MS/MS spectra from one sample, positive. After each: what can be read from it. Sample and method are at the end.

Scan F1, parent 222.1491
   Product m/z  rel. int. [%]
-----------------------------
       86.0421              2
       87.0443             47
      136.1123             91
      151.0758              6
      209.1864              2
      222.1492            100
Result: Ion formula C13H20NO2+; adduct and structure open. Estimated probability 0.99. Observed at 2.0 min.
Peak assignments: m/z 222.1492 C13H20NO2+ precursor; m/z 151.0758 C9H11O2+ (C4H9N lost); m/z 136.1123 C9H14N+ (C4H6O2 lost); m/z 87.0443 C4H7O2+ (C9H13N lost)

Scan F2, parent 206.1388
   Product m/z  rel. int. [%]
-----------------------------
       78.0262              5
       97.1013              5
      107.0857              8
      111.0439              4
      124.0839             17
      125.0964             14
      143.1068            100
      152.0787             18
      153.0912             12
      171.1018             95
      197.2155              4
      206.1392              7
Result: Likely formula C9H16O4 ([M+NH4]+, ion C9H20NO4+). Estimated probability 0.99. Observed at 2.0 min.
Structure candidates for C9H16O4 [M+NH4]+, most likely first: 2-hydroxy-7-methyl-6-oxooctanoic acid, CC(C)C(=O)CCCC(O)C(=O)O: 0.05; 2-propan-2-ylhexanedioic acid, CC(C)C(CCCC(=O)O)C(=O)O: 0.05; Azelaic acid, O=C(O)CCCCCCCC(=O)O: 0.04; 2-hydroxy-3-methyl-3-(oxolan-2-yl)butanoic acid, CC(C)(C1CCCO1)C(O)C(=O)O: 0.03; 2-hydroxy-5-methyl-2-(2-oxoethyl)hexanoic acid, CC(C)CCC(O)(CC=O)C(=O)O: 0.03; other: 0.80
Peak assignments: m/z 206.1392 C9H20NO4+ precursor; m/z 171.1018 C9H15O3+ (H2O + NH3 lost); m/z 153.0912 C9H13O2+ (2 H2O + NH3 lost); m/z 143.1068 C8H15O2+ (CH5NO2 lost); m/z 125.0964 C8H13O+ (CH7NO3 lost); m/z 107.0857 C8H11+ (CH9NO4 lost); m/z 97.1013 C7H13+ (C2H7NO4 lost)

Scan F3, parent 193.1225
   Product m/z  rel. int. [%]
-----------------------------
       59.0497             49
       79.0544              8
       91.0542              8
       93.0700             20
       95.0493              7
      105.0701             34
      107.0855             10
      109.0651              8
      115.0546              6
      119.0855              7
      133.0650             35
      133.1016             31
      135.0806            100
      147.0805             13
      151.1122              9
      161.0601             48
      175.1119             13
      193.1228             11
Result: Ion formula C12H17O2+; adduct and structure open. Estimated probability 0.99. Observed at 2.0 min.
Peak assignments: m/z 193.1228 C12H17O2+ precursor; m/z 175.1119 C12H15O+ (H2O lost); m/z 151.1122 C10H15O+ (C2H2O lost); m/z 147.0805 C10H11O+ (C2H6O lost); m/z 135.0806 C9H11O+ (C3H6O lost); m/z 133.1016 C10H13+ (C2H4O2 lost); m/z 133.0650 C9H9O+ (C3H8O lost); m/z 119.0855 C9H11+ (C3H6O2 lost); m/z 115.0546 C9H7+ (C3H10O2 lost); m/z 109.0651 C7H9O+ (C5H8O lost); m/z 107.0855 C8H11+ (C4H6O2 lost); m/z 105.0701 C8H9+ (C4H8O2 lost); m/z 95.0493 C6H7O+ (C6H10O lost); m/z 93.0700 C7H9+ (C5H8O2 lost); m/z 91.0542 C7H7+ (C5H10O2 lost); m/z 79.0544 C6H7+ (C6H10O2 lost); m/z 59.0497 C3H7O+ (C9H10O lost)

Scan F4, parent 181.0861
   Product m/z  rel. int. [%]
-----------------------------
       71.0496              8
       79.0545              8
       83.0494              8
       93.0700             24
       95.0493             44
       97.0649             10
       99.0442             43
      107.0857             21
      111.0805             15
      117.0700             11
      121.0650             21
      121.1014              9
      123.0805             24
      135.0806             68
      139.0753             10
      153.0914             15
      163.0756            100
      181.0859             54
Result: Ion formula C10H13O3+; adduct and structure open. May be an in-source fragment. Estimated probability 1.00. Observed at 2.0 min.
Peak assignments: m/z 181.0859 C10H13O3+ precursor; m/z 163.0756 C10H11O2+ (H2O lost); m/z 153.0914 C9H13O2+ (CO lost); m/z 139.0753 C8H11O2+ (C2H2O lost); m/z 135.0806 C9H11O+ (CH2O2 lost); m/z 123.0805 C8H11O+ (C2H2O2 lost); m/z 121.0650 C8H9O+ (C2H4O2 lost); m/z 117.0700 C9H9+ (CH2O2 + H2O lost); m/z 111.0805 C7H11O+ (C3H2O2 lost); m/z 107.0857 C8H11+ (C2H2O3 lost); m/z 99.0442 C5H7O2+ (C5H6O lost); m/z 97.0649 C6H9O+ (C4H4O2 lost); m/z 95.0493 C6H7O+ (C4H6O2 lost); m/z 93.0700 C7H9+ (C3H4O3 lost); m/z 83.0494 C5H7O+ (C5H6O2 lost); m/z 79.0545 C6H7+ (C4H6O3 lost); m/z 71.0496 C4H7O+ (C6H6O2 lost)

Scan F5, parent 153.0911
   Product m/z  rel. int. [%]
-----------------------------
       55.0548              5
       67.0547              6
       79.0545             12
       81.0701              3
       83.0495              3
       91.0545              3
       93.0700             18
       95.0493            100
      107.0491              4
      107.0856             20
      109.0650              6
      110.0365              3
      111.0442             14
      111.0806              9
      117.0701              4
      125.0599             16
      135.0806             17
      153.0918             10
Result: Ion formula C9H13O2+; adduct and structure open. Estimated probability 1.00. Observed at 2.0 min.
Peak assignments: m/z 153.0918 C9H13O2+ precursor; m/z 135.0806 C9H11O+ (H2O lost); m/z 125.0599 C7H9O2+ (C2H4 lost); m/z 117.0701 C9H9+ (2 H2O lost); m/z 111.0806 C7H11O+ (C2H2O lost); m/z 111.0442 C6H7O2+ (C3H6 lost); m/z 109.0650 C7H9O+ (C2H4O lost); m/z 107.0856 C8H11+ (CH2O2 lost); m/z 95.0493 C6H7O+ (C3H6O lost); m/z 93.0700 C7H9+ (C2H4O2 lost); m/z 79.0545 C6H7+ (C3H6O2 lost); m/z 67.0547 C5H7+ (C4H6O2 lost); m/z 55.0548 C4H7+ (C5H6O2 lost)

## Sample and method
Organism: Homo sapiens
Mass spectrometer: Q Exactive
Study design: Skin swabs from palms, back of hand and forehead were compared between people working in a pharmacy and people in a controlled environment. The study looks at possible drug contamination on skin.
This injection: material: skin swab
Data set: Pharm vs Control Skin study
MassIVE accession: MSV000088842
